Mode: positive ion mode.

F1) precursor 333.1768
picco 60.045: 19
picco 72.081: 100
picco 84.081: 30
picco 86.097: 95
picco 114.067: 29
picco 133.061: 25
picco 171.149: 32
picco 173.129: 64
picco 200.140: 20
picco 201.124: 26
C13H25N4O6+; most likely C13H24N4O6 as [M+H]+. No structure assigned. Retention 0.4 min.
Annotated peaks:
  m/z 60.045 C2H6NO+
  m/z 72.081 C4H10N+
  m/z 84.081 C5H10N+
  m/z 86.097 C5H12N+
  m/z 114.067 C4H8N3O+
  m/z 133.061 C4H9N2O3+
  m/z 171.149 C9H19N2O+
  m/z 173.129 C8H17N2O2+
  m/z 200.140 C9H18N3O2+
  m/z 201.124 C9H17N2O3+

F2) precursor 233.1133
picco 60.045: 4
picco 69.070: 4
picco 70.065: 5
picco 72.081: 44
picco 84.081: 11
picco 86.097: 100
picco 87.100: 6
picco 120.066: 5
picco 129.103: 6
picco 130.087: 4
C9H17N2O5+; most likely C9H16N2O5 as [M+H]+. No structure assigned. Retention 0.3 min.
Annotated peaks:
  m/z 60.045 C2H6NO+
  m/z 69.070 C5H9+
  m/z 70.065 C4H8N+
  m/z 72.081 C4H10N+
  m/z 84.081 C5H10N+
  m/z 86.097 C5H12N+
  m/z 120.066 C4H10NO3+
  m/z 129.103 C6H13N2O+
  m/z 130.087 C6H12NO2+

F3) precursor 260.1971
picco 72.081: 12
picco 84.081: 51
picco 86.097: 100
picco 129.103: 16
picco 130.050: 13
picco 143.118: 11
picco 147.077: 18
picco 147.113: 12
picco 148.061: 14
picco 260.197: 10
The ion is C12H26N3O3+. Retention 0.4 min.
Annotated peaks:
  m/z 72.081 C4H10N+
  m/z 84.081 C5H10N+
  m/z 86.097 C5H12N+
  m/z 129.103 C6H13N2O+
  m/z 130.050 C5H8NO3+
  m/z 143.118 C7H15N2O+
  m/z 147.077 C5H11N2O3+
  m/z 147.113 C6H15N2O2+
  m/z 260.197 precursor

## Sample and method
Source: Mus musculus
Instrument: Q Exactive
Material: feces
Dataset: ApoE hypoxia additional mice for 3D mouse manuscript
